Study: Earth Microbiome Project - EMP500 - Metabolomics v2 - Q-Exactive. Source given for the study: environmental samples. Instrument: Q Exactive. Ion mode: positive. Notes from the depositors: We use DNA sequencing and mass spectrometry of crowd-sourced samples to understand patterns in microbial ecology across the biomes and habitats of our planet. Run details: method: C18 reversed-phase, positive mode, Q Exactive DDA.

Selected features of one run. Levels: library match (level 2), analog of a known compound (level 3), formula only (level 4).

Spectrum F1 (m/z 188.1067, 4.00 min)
{"data": [[188.1068, 100, "precursor"], [160.0756, 27, "C10H10NO+ loss of C2H4"], [117.0698, 13, "C9H9+ loss of C3H5NO"], [91.0542, 10, "C7H7+ loss of C5H7NO"], [118.0651, 9, "C8H8N+ loss of C4H6O"], [145.0648, 4, "C10H9O+ loss of C2H5N"], [146.0598, 4, "C9H8NO+ loss of C3H6"], [132.0806, 4, "C9H10N+ loss of C3H4O"], [171.0803, 3, "C12H11O+ loss of NH3"], [110.0600, 3, "C6H8NO+ loss of C6H6"], [160.1112, 3, "C11H14N+ loss of CO"], [143.0856, 3, "C11H11+ loss of CH3NO"], [170.0940, 2], [145.1011, 1], [56.0500, 1, "C3H6N+"], [105.0699, 1, "C8H9+ loss of C4H5NO"], [55.0183, 1, "C3H3O+"], [144.0799, 1], [143.0490, 1], [115.0539, 1]]}
Interpretation: Composition C12H14NO+; not identified further. Estimated probability 0.96.

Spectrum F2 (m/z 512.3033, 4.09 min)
{"data": [[156.0324, 100, "C3H10NO4S+"], [494.2932, 24, "C27H44NO5S+ loss of H2O"], [138.0219, 22, "C3H8NO3S+"], [201.1637, 14, "C15H21+"], [339.2682, 13, "C24H35O+"], [140.0374, 11], [215.1794, 9, "C16H23+"], [161.1325, 9, "C12H17+"], [321.2572, 7, "C24H33+"], [175.1481, 7, "C13H19+"], [238.0744, 7, "C8H16NO5S+"], [147.1167, 6, "C11H15+"], [149.1325, 6, "C11H17+"], [121.1011, 5, "C9H13+"], [135.1167, 5, "C10H15+"], [81.0700, 5, "C6H9+"], [229.1565, 5], [107.0854, 5, "C8H11+"], [95.0854, 5, "C7H11+"], [159.1168, 4, "C12H15+"], [177.1275, 4, "C12H17O+"], [189.1634, 4, "C14H21+"]]}
Interpretation: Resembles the [M+H-H2O]+ spectrum of Chenodeoxycholyl 1-Aminopropan-2-ol (CC(O)CNC(=O)CCC(C)C1CCC2C3C(O)CC4CC(O)CCC4(C)C3CCC12C, m/z 432.3472); the precursor differs by +O3S. Ion formula C27H46NO6S+. The scaffold is a hypothesis.

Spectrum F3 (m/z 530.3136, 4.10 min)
{"data": [[156.0325, 100, "C3H10NO4S+"], [494.2931, 43, "C27H44NO5S+ loss of 2 H2O"], [138.0219, 20], [339.2682, 17, "C24H35O+"], [201.1638, 15, "C15H21+"], [215.1794, 12, "C16H23+"], [321.2573, 11, "C24H33+"], [175.1479, 9, "C13H19+"], [238.0747, 9, "C8H16NO5S+"], [161.1323, 8, "C12H17+"], [147.1169, 6, "C11H15+"], [149.1322, 6, "C11H17+"], [135.1165, 6, "C10H15+"], [177.1276, 5, "C12H17O+"], [81.0701, 5, "C6H9+"], [121.1011, 5, "C9H13+"], [107.0857, 4, "C8H11+"], [95.0854, 4, "C7H11+"], [189.1635, 4, "C14H21+"], [133.1013, 4], [86.0964, 4], [105.0698, 4, "C8H9+"]]}
Interpretation: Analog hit: Taurochenodeoxycholic acid | CC(CCC(=O)NCCS(=O)(=O)O)C1CCC2C3C(O)CC4CC(O)CCC4(C)C3CCC12C | [M+H]+ | delta +30.0106 | +CH2O. Ion C27H48NO7S+, neutral C27H47NO7S. The formula is firmer than the structure.

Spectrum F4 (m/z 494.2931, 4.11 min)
{"data": [[156.0325, 100, "C3H10NO4S+"], [494.2934, 22, "precursor"], [138.0219, 21, "C3H8NO3S+"], [339.2682, 19, "C24H35O+"], [201.1637, 15, "C15H21+"], [215.1795, 14, "C16H23+"], [161.1324, 11, "C12H17+"], [238.0744, 10, "C8H16NO5S+"], [321.2574, 10, "C24H33+"], [147.1168, 9, "C11H15+"], [175.1480, 9, "C13H19+"], [149.1325, 8, "C11H17+"], [135.1167, 8, "C10H15+"], [121.1011, 7, "C9H13+"], [107.0855, 7, "C8H11+"], [133.1010, 7], [95.0855, 7], [81.0700, 6], [189.1638, 5, "C14H21+"], [177.1275, 5, "C12H17O+"], [159.1168, 5, "C12H15+"], [119.0854, 5]]}
Interpretation: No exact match. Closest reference: a known compound, CC(CCC(=O)NC(CCS(=O)(=O)O)C(=O)O)C1CCC2C3C(O)CC4CC(O)CCC4(C)C3CCC12C ([M+H-2H2O]+ 522.2884), shifted by -27.9949 (-CO). That gives C27H44NO5S+. Treat the relationship as a lead only. Possibly an in-source product of F2.

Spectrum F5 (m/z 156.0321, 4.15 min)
{"data": [[138.0220, 100, "C3H8NO3S+ loss of H2O"], [56.0500, 45, "C3H6N+ loss of H4O4S"], [58.0656, 32, "C3H8N+ loss of H2O4S"], [156.0325, 28, "precursor"], [110.0713, 24], [60.0449, 6, "C2H6NO+ loss of CH4O3S"], [74.0603, 4, "C3H8NO+ loss of H2O3S"], [141.0697, 4]]}
Interpretation: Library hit: Cysteinolic acid; C3H9NO4S; [M+H]+; NC(CO)CS(=O)(=O)O. Compound class: Organic acids and derivatives > Organic sulfonic acids and derivatives. Possibly an in-source product of F2.

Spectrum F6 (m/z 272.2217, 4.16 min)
{"data": [[158.1176, 100, "C8H16NO2+"], [272.2220, 52, "precursor"], [102.0550, 31, "C4H8NO2+"], [95.0855, 18, "C7H11+"], [71.0858, 12, "C5H11+"], [74.0603, 5, "C3H8NO+"], [138.0912, 5, "C8H12NO+"], [130.1227, 4], [226.2162, 3], [88.1121, 3], [226.1808, 3]]}
Interpretation: Likely formula C15H29NO3 ([M+H]+, ion C15H30NO3+). Estimated probability 0.95.

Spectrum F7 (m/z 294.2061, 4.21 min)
{"data": [[105.0699, 100, "C8H9+"], [294.2065, 61, "precursor"], [234.1853, 48, "C15H24NO+ loss of C2H4O2"], [276.1958, 26, "C17H26NO2+ loss of H2O"], [216.1748, 23, "C15H22N+ loss of C2H6O3"], [192.1018, 17, "C11H14NO2+"], [122.0963, 6, "C8H12N+"], [95.0855, 5, "C7H11+"], [132.0807, 4], [114.1277, 4]]}
Interpretation: Composition C17H28NO3+; not identified further. Estimated probability 1.00.

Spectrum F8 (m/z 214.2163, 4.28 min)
{"data": [[214.2165, 100, "precursor"], [196.2059, 36, "C13H26N+ loss of H2O"], [100.1121, 31, "C6H14N+"], [140.1433, 12, "C9H18N+ loss of C4H10O"], [71.0858, 11, "C5H11+"], [144.1382, 9, "C8H18NO+ loss of C5H10"], [126.1277, 7, "C8H16N+ loss of C5H12O"], [109.1012, 4, "C8H13+"], [88.1121, 4, "C5H14N+"], [69.0702, 3, "C5H9+"], [98.0965, 3, "C6H12N+"], [70.0654, 2, "C4H8N+"], [86.0966, 2, "C5H12N+"], [84.0809, 2, "C5H10N+"], [67.0546, 2, "C5H7+"], [57.0339, 1]]}
Interpretation: Likely formula C13H27NO ([M+H]+, ion C13H28NO+). Estimated probability 0.96.

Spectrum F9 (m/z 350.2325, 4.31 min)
{"data": [[88.0758, 100, "C4H10NO+"], [128.1070, 30, "C7H14NO+"], [121.0648, 13, "C8H9O+"], [93.0699, 12, "C7H9+"], [71.0494, 11, "C4H7O+"], [105.0699, 11, "C8H9+"], [79.0544, 11, "C6H7+"], [81.0700, 10, "C6H9+"], [226.1443, 10, "C12H20NO3+"], [109.0650, 9, "C7H9O+"], [107.0491, 8, "C7H7O+"], [111.0804, 7, "C7H11O+"], [122.0680, 7], [149.0961, 6, "C10H13O+"], [95.0856, 6, "C7H11+"], [67.0546, 6, "C5H7+"], [96.0809, 6, "C6H10N+"], [91.0543, 6, "C7H7+"], [131.0853, 5], [95.0491, 5, "C6H7O+"], [208.1331, 5, "C12H18NO2+"], [332.2289, 5]]}
Interpretation: Composition C20H32NO4+; not identified further. Estimated probability 0.96.

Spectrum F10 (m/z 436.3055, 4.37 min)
{"data": [[256.1908, 100, "C14H26NO3+"], [198.1852, 79, "C12H24NO+"], [158.1540, 62, "C9H20NO+"], [144.0444, 58, "C9H6NO+"], [88.1122, 24, "C5H14N+"], [240.1961, 17, "C14H26NO2+"], [105.0700, 16, "C8H9+"], [81.0700, 15, "C6H9+"], [254.2122, 12, "C15H28NO2+"], [128.1434, 12, "C8H18N+"], [93.0701, 11, "C7H9+"], [71.0858, 11, "C5H11+"], [100.1122, 11, "C6H14N+"], [86.0967, 11, "C5H12N+"], [236.2014, 11, "C15H26NO+"], [91.0543, 10, "C7H7+"], [186.1489, 10, "C10H20NO2+"], [114.1278, 10, "C7H16N+"], [325.1513, 9], [170.1534, 9, "C10H20NO+"], [154.1228, 9, "C9H16NO+"], [70.0655, 8, "C4H8N+"]]}
Interpretation: Best ion formula, uncertain: C25H42NO5+. Estimated probability 0.77.

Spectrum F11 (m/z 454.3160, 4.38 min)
{"data": [[454.3182, 100, "precursor"], [130.1227, 75, "C7H16NO+"], [198.1852, 72, "C12H24NO+"], [118.0863, 48, "C5H12NO2+"], [216.1597, 31, "C11H22NO3+"], [88.1121, 26, "C5H14N+"], [128.1436, 24, "C8H18N+"], [436.3083, 23], [200.2007, 22, "C12H26NO+"], [158.1541, 22, "C9H20NO+"], [105.0700, 20, "C8H9+"], [188.1644, 18, "C10H22NO2+"], [170.1537, 17, "C10H20NO+"], [86.0964, 16, "C5H12N+"], [114.1279, 14, "C7H16N+"], [70.0654, 14, "C4H8N+"], [228.1960, 13, "C13H26NO2+"], [91.0543, 12, "C7H7+"], [71.0858, 12, "C5H11+"], [140.1068, 12, "C8H14NO+"], [101.0597, 12, "C5H9O2+"], [93.0698, 11, "C7H9+"]]}
Interpretation: Best ion formula, uncertain: C25H44NO6+. Estimated probability 0.80.

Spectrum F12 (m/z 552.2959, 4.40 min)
{"data": [[178.0144, 100], [516.2713, 18], [160.0040, 18, "C3H7NNaO3S+"], [397.2712, 16, "C24H38NaO3+"], [534.2817, 13], [409.3100, 9], [126.0219, 9, "C2H8NO3S+"], [251.1791, 8, "C19H23+"], [145.1011, 8], [391.2988, 8], [498.2651, 5], [86.0965, 5, "C5H12N+"], [184.0733, 4, "C10H11NNaO+"], [552.2933, 4, "precursor"], [95.0857, 4], [169.1005, 4], [104.1069, 4], [269.1903, 3]]}
Interpretation: Likely formula C27H47NO7S ([M+Na]+, ion C27H47NNaO7S+). Estimated probability 0.91.
Candidates for C27H47NO7S [M+Na]+, with the chance of each: CC(CCC(=O)NC(CO)CS(=O)(=O)O)C1CCC2C3CCC4CC(O)CCC4(C)C3CC(O)C12C (0.45); CC(CCC(=O)NC(CO)CS(=O)(=O)O)C1CCC2C3C(O)CC4CC(O)CCC4(C)C3CCC12C (in silico) (0.07); not listed (0.48)

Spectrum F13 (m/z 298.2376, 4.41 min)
{"data": [[298.2378, 100, "precursor"], [238.2165, 80, "C15H28NO+ loss of C2H4O2"], [102.0549, 33, "C4H8NO2+"], [158.1175, 32, "C8H16NO2+"], [280.2269, 23, "C17H30NO2+ loss of H2O"], [67.0546, 13, "C5H7+"], [220.2060, 10, "C15H26N+ loss of C2H6O3"], [71.0858, 10, "C5H11+"], [84.0445, 9, "C4H6NO+"], [88.1121, 8, "C5H14N+"], [81.0700, 7, "C6H9+"], [133.1011, 7], [105.0698, 6, "C8H9+"], [79.0544, 5, "C6H7+"], [93.0699, 5, "C7H9+"], [86.0965, 5, "C5H12N+"], [95.0856, 5, "C7H11+"], [107.0855, 5, "C8H11+"], [164.1432, 4, "C11H18N+"], [91.0542, 4, "C7H7+"], [280.1791, 4], [109.1012, 4, "C8H13+"]]}
Interpretation: Composition C17H32NO3+; not identified further. Estimated probability 0.94.

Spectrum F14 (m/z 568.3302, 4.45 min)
{"data": [[251.1796, 100, "C19H23+"], [126.0219, 47, "C2H8NO3S+"], [109.1011, 36, "C8H13+"], [532.3091, 35, "C30H46NO5S+ loss of 2 H2O"], [407.2940, 32, "C28H39O2+"], [269.1897, 30, "C19H25O+"], [514.2982, 22, "C30H44NO4S+ loss of 3 H2O"], [262.1112, 21, "C11H20NO4S+"], [389.2829, 16, "C28H37O+"], [169.1013, 16, "C13H13+"], [95.0856, 14, "C7H11+"], [361.2891, 14, "C27H37+"], [86.0965, 13, "C5H12N+"], [253.1943, 13, "C19H25+"], [83.0857, 13, "C6H11+"], [550.3213, 12, "C30H48NO6S+ loss of H2O"], [107.0856, 11, "C8H11+"], [69.0702, 11, "C5H9+"], [183.1170, 11, "C14H15+"], [287.2003, 11, "C19H27O2+"], [425.3055, 11, "C28H41O3+"], [333.2580, 11]]}
Interpretation: Best ion formula, uncertain: C30H50NO7S+. Estimated probability 0.80.

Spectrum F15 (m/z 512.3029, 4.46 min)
{"data": [[156.0325, 100, "C3H10NO4S+"], [494.2933, 37, "C27H44NO5S+ loss of H2O"], [339.2684, 23, "C24H35O+"], [138.0219, 16, "C3H8NO3S+"], [321.2573, 10, "C24H33+"], [215.1800, 9, "C16H23+"], [201.1645, 8, "C15H21+"], [161.1325, 8, "C12H17+"], [104.1069, 8], [238.0742, 7, "C8H16NO5S+"], [147.1165, 7, "C11H15+"], [107.0857, 6, "C8H11+"], [149.1323, 6, "C11H17+"], [175.1475, 6, "C13H19+"], [135.1164, 6, "C10H15+"], [229.1587, 5, "C16H21O+"], [121.1009, 5, "C9H13+"], [93.0699, 5], [95.0855, 5], [81.0700, 5], [119.0856, 5, "C9H11+"], [105.0698, 5]]}
Interpretation: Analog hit: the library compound | CC(CCC(=O)NC(CCS(=O)(=O)O)C(=O)O)C1CCC2C3C(O)CC4CC(O)CCC4(C)C3CCC12C | [M+H-H2O]+ | delta -27.9949 | -CO. That gives C27H46NO6S+. The formula is firmer than the structure.

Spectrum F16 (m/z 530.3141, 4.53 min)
{"data": [[156.0325, 100, "C3H10NO4S+"], [494.2936, 46, "C27H44NO5S+ loss of 2 H2O"], [339.2677, 21, "C24H35O+"], [105.0699, 20, "C8H9+"], [138.0220, 19, "C3H8NO3S+"], [215.1792, 11, "C16H23+"], [321.2566, 9], [156.0769, 9], [86.0964, 8], [201.1637, 8, "C15H21+"], [107.0853, 8, "C8H11+"], [147.1168, 8, "C11H15+"], [238.0754, 8], [530.3130, 7, "precursor"], [135.1167, 7, "C10H15+"], [110.0713, 7], [121.1012, 7, "C9H13+"], [121.0647, 7, "C8H9O+"], [161.1328, 6, "C12H17+"], [81.0701, 6, "C6H9+"], [70.0654, 5], [93.0697, 5, "C7H9+"]]}
Interpretation: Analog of Taurodeoxycholic acid (CC(CCC(=O)NCCS(=O)(=O)O)C1CCC2C3CCC4CC(O)CCC4(C)C3CC(O)C12C); mass difference +30.0106, +CH2O. That gives C27H47NO7S ([M+H]+). Treat the relationship as a lead only.

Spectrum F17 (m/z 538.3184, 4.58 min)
{"data": [[502.2983, 100, "C29H44NO4S+ loss of 2 H2O"], [267.2107, 97, "C20H27+"], [377.2838, 85, "C27H37O+"], [349.2888, 48, "C26H37+"], [159.1168, 42, "C12H15+"], [95.0855, 39, "C7H11+"], [145.1012, 37], [279.2107, 33, "C21H27+"], [253.1952, 31, "C19H25+"], [157.1011, 28, "C12H13+"], [126.0219, 28, "C2H8NO3S+"], [171.1168, 26, "C13H15+"], [81.0700, 25, "C6H9+"], [251.1796, 25, "C19H23+"], [321.2574, 25, "C24H33+"], [107.0855, 22, "C8H11+"], [173.1325, 22, "C13H17+"], [213.1641, 22, "C16H21+"], [199.1481, 21, "C15H19+"], [109.1013, 19, "C8H13+"], [105.0699, 19, "C8H9+"], [239.1798, 18, "C18H23+"]]}
Interpretation: Composition C29H48NO6S+; not identified further. Class: Steroids and steroid derivatives. Estimated probability 0.99.

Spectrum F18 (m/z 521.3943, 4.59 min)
{"data": [[521.3951, 100, "precursor"], [84.0809, 79, "C5H10N+"], [129.1022, 77, "C6H13N2O+"], [130.0863, 57, "C6H12NO2+"], [147.1128, 56, "C6H15N2O2+"], [485.3737, 52, "C30H49N2O3+ loss of 2 H2O"], [503.3844, 52, "C30H51N2O4+ loss of H2O"], [126.0220, 31], [503.3023, 29], [378.2871, 28, "C22H38N2O3+•"], [159.1170, 26, "C12H15+"], [145.1012, 24], [95.0856, 24, "C7H11+"], [268.2141, 24], [81.0700, 23, "C6H9+"], [107.0857, 20, "C8H11+"], [321.2575, 19], [339.2684, 17], [109.1012, 16, "C8H13+"], [350.2927, 15], [119.0857, 13, "C9H11+"], [105.0700, 13, "C8H9+"]]}
Interpretation: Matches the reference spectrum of Lys-CDCA. Formula C30H52N2O5, ion [M+H]+, structure CC(CCC(=O)NC(CCCCN)C(=O)O)C1CCC2C3C(O)CC4CC(O)CCC4(C)C3CCC12C.

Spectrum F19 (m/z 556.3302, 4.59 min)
{"data": [[502.2988, 100, "C29H44NO4S+ loss of 3 H2O"], [267.2109, 73, "C20H27+"], [377.2842, 71, "C27H37O+"], [159.1170, 36, "C12H15+"], [349.2894, 35, "C26H37+"], [145.1012, 31], [95.0856, 27, "C7H11+"], [279.2111, 25, "C21H27+"], [253.1948, 23, "C19H25+"], [157.1013, 22, "C12H13+"], [126.0220, 21, "C2H8NO3S+"], [105.0699, 20, "C8H9+"], [171.1164, 19, "C13H15+"], [109.1012, 18, "C8H13+"], [321.2575, 18], [107.0857, 18, "C8H11+"], [199.1479, 17, "C15H19+"], [185.1327, 17, "C14H17+"], [81.0701, 17, "C6H9+"], [213.1639, 16, "C16H21+"], [251.1789, 16, "C19H23+"], [121.1012, 16, "C9H13+"]]}
Interpretation: Likely formula C29H49NO7S ([M+H]+, ion C29H50NO7S+). Class: Steroids and steroid derivatives. Estimated probability 0.85.

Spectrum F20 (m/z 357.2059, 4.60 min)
{"data": [[357.2060, 100, "precursor"], [105.0699, 50, "C8H9+"], [81.0701, 47, "C6H9+"], [109.0648, 44, "C7H9O+"], [339.1957, 44, "C22H27O3+ loss of H2O"], [93.0698, 40, "C7H9+"], [79.0544, 38, "C6H7+"], [161.0960, 38, "C11H13O+"], [119.0855, 35, "C9H11+"], [311.1641, 33], [147.0804, 33, "C10H11O+"], [107.0492, 31, "C7H7O+"], [91.0542, 31, "C7H7+"], [69.0703, 30], [121.0647, 30, "C8H9O+"], [131.0856, 29], [107.0855, 26, "C8H11+"], [129.0698, 26, "C10H9+"], [157.1013, 25, "C12H13+"], [149.0961, 25, "C10H13O+"], [133.0646, 24, "C9H9O+"], [67.0546, 23, "C5H7+"]]}
Interpretation: Level 3: related to the [M+H]+ ion of Gestoden, C#CC1(O)C=CC2C3CC=C4CC(=O)CCC4C3CCC21CC, with +CH2O2 (+46.0055 Da). Likely C22H28O4, observed as [M+H]+. The link is tentative.

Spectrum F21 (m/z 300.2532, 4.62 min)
{"data": [[300.2534, 100, "precursor"], [240.2321, 85, "C15H30NO+ loss of C2H4O2"], [102.0549, 33, "C4H8NO2+"], [158.1175, 32, "C8H16NO2+"], [282.2426, 30, "C17H32NO2+ loss of H2O"], [222.2216, 11, "C15H28N+ loss of C2H6O3"], [84.0445, 9, "C4H6NO+"], [71.0858, 9, "C5H11+"], [88.1121, 7, "C5H14N+"], [254.1540, 6], [69.0702, 6, "C5H9+"], [95.0854, 4, "C7H11+"], [166.1589, 4, "C11H20N+"], [93.0698, 4, "C7H9+"], [81.0700, 3, "C6H9+"], [282.1970, 3], [100.1120, 3], [79.0544, 3], [135.1166, 3]]}
Interpretation: Likely formula C17H33NO3 ([M+H]+, ion C17H34NO3+). Estimated probability 0.82.

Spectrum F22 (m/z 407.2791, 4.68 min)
{"data": [[353.2474, 100, "C24H33O2+ loss of 3 H2O"], [371.2580, 60, "C24H35O3+ loss of 2 H2O"], [121.0649, 59, "C8H9O+"], [105.0699, 45, "C8H9+"], [93.0699, 43, "C7H9+"], [81.0700, 42, "C6H9+"], [335.2366, 38, "C24H31O+ loss of H8O4"], [79.0544, 37, "C6H7+"], [67.0546, 30, "C5H7+"], [107.0857, 30, "C8H11+"], [95.0854, 30, "C7H11+"], [307.2404, 30], [91.0542, 29, "C7H7+"], [86.0965, 29], [149.0598, 27, "C9H9O2+"], [145.1012, 27], [107.0492, 27, "C7H7O+"], [109.0648, 26, "C7H9O+"], [120.0808, 26], [95.0492, 25, "C6H7O+"], [159.1166, 25, "C12H15+"], [279.1770, 23]]}
Interpretation: Formula only (level 4): ion C24H39O5+; adduct uncertain.

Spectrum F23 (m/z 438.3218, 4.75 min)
{"data": [[216.1595, 100, "C11H22NO3+"], [256.2271, 67, "C15H30NO2+"], [438.3211, 45, "precursor"], [130.1226, 24, "C7H16NO+"], [200.2008, 22, "C12H26NO+"], [151.1117, 15, "C10H15O+"], [311.2242, 14], [200.1643, 11, "C11H22NO2+"], [420.3119, 9, "C25H42NO4+ loss of H2O"], [105.0699, 9, "C8H9+"], [198.1487, 8, "C11H20NO2+"], [142.0863, 7, "C7H12NO2+"], [88.1121, 7, "C5H14N+"], [71.0858, 6, "C5H11+"], [114.1278, 6, "C7H16N+"], [324.2168, 5, "C18H30NO4+"], [240.2320, 5, "C15H30NO+"], [268.2274, 5, "C16H30NO2+"], [86.0964, 5, "C5H12N+"], [95.0855, 4, "C7H11+"], [81.0700, 4, "C6H9+"], [186.1487, 4, "C10H20NO2+"]]}
Interpretation: Best ion formula, uncertain: C25H44NO5+. Estimated probability 0.89.

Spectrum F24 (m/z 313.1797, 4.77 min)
{"data": [[313.1804, 100, "precursor"], [295.1695, 34, "C20H23O2+ loss of H2O"], [109.0647, 21, "C7H9O+"], [105.0699, 20, "C8H9+"], [129.0697, 20, "C10H9+"], [155.0854, 19, "C12H11+"], [267.1741, 17, "C19H23O+ loss of CH2O2"], [81.0700, 17, "C6H9+"], [57.0340, 17], [147.0803, 17, "C10H11O+"], [198.1849, 17], [157.1012, 17, "C12H13+"], [143.0854, 16, "C11H11+"], [169.1010, 16, "C13H13+"], [185.0960, 16], [93.0699, 16, "C7H9+"], [117.0697, 16, "C9H9+"], [91.0542, 15, "C7H7+"], [161.0960, 15, "C11H13O+"], [79.0544, 15, "C6H7+"], [183.1168, 15, "C14H15+"], [131.0854, 14]]}
Interpretation: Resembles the [M+H-H2O]+ spectrum of Aldosterone (CC12CCC(=O)C=C1CCC1C2C(O)CC2(C=O)C(C(=O)CO)CCC12, m/z 343.1904); the precursor differs by -CH2O. Ion formula C20H25O3+. The link is tentative.

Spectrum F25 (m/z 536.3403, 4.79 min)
{"data": [[518.3293, 100, "C30H48NO4S+ loss of H2O"], [393.3150, 85, "C28H41O+"], [253.1950, 81, "C19H25+"], [126.0219, 80, "C2H8NO3S+"], [145.1011, 67], [159.1168, 47, "C12H15+"], [255.2108, 36, "C19H27+"], [95.0855, 32, "C7H11+"], [227.1796, 28, "C17H23+"], [213.1636, 26, "C16H21+"], [171.1169, 26, "C13H15+"], [264.1265, 25, "C11H22NO4S+"], [69.0702, 25, "C5H9+"], [173.1325, 23, "C13H17+"], [199.1480, 23, "C15H19+"], [109.1012, 22, "C8H13+"], [147.1168, 21, "C11H15+"], [107.0855, 21, "C8H11+"], [241.1951, 19, "C18H25+"], [281.2260, 19, "C21H29+"], [121.1011, 18, "C9H13+"], [133.1010, 18]]}
Interpretation: The ion is best explained as C30H50NO5S+.
